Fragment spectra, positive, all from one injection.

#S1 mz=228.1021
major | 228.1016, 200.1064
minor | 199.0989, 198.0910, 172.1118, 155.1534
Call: Ion C14H14NO2+, likely [M+H]+ of C14H13NO2; structure open. (p = 0.74). It comes off at 2.5 min.
Peak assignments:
172.1118 C12H14N+ (loss of C2O2)
198.0910 C13H12NO+ (loss of CH2O)
199.0989 C13H13NO+•
200.1064 C13H14NO+ (loss of CO)
228.1016 precursor

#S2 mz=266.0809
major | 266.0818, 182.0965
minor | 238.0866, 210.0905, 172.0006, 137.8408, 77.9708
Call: Ion formula C16H12NO3+; adduct and structure open. (p = 0.95). It comes off at 5.4 min.
Peak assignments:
182.0965 C13H12N+ (loss of C3O3)
210.0905 C14H12NO+ (loss of C2O2)
238.0866 C15H12NO2+ (loss of CO)
266.0818 precursor

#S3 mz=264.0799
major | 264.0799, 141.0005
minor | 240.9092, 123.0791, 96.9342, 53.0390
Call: Ion C12H14N3O2S+, likely [M+H]+ of C12H13N3O2S; structure open. Class: Benzene and substituted derivatives. (p = 0.97). It comes off at 3.3 min.
Peak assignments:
53.0390 C4H5+
123.0791 C6H9N3+•
141.0005 C6H5O2S+
264.0799 precursor
Structure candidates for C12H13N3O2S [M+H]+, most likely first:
N-(4,6-dimethylpyrimidin-2-yl)benzenesulfonamide, Cc1cc(C)nc(NS(=O)(=O)c2ccccc2)n1: 0.39
not listed: 0.61

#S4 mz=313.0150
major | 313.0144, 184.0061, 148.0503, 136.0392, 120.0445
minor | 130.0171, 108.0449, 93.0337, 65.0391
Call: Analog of Sulfachloropyridazine (Nc1ccc(S(=O)(=O)Nc2ccc(Cl)nn2)cc1); mass difference +27.9949, +CO. Likely C11H9ClN4O3S, observed as [M+H]+. The scaffold is a hypothesis. It comes off at 2.9 min.
Peak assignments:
65.0391 C5H5+
93.0337 C6H5O+
108.0449 C6H6NO+
120.0445 C7H6NO+
130.0171 C4H5ClN3+
136.0392 C7H6NO2+
148.0503 C7H6N3O+
184.0061 C7H6NO3S+
313.0144 precursor

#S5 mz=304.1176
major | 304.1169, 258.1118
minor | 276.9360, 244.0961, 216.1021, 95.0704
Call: Ion formula C16H18NO5+; adduct and structure open. (p = 0.92). It comes off at 4.1 min.
Peak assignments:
216.1021 C13H14NO2+ (loss of C3H4O3)
244.0961 C14H14NO3+ (loss of C2H4O2)
258.1118 C15H16NO3+ (loss of CH2O2)
304.1169 precursor
Structure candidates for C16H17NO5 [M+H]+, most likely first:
CC(C)CC(N=Cc1c(O)c2ccccc2oc1=O)C(=O)O: 0.24
not listed: 0.76

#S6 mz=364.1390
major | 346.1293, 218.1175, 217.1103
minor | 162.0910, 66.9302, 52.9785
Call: Ion C18H22NO7+, likely [M+H]+ of C18H21NO7; structure open. (p = 0.71). It comes off at 4.4 min.
Peak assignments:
162.0910 C10H12NO+
217.1103 C13H15NO2+•
218.1175 C13H16NO2+
346.1293 C18H20NO6+ (loss of H2O)

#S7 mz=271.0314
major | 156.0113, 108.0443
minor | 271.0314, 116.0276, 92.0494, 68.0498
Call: C9H10N4O2S2, seen as [M+H]+. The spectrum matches sulfamethizole, Cc1nnc(NS(=O)(=O)c2ccc(N)cc2)s1 (MSI level 2). Belongs to Benzenoids / Benzene and substituted derivatives. It comes off at 2.5 min.
Peak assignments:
92.0494 C6H6N+
108.0443 C6H6NO+
116.0276 C3H6N3S+
156.0113 C6H6NO2S+
271.0314 precursor

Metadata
Instrument: Q Exactive
Preparation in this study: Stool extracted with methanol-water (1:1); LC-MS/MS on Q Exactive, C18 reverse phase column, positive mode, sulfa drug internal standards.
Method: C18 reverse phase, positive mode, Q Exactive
Run type: standard
Material: six sulfonamide standard mix
Project: ONR Primary - Stool
Tags: sleep, GNPS, ONR, Stool, Metabolomics
Accession: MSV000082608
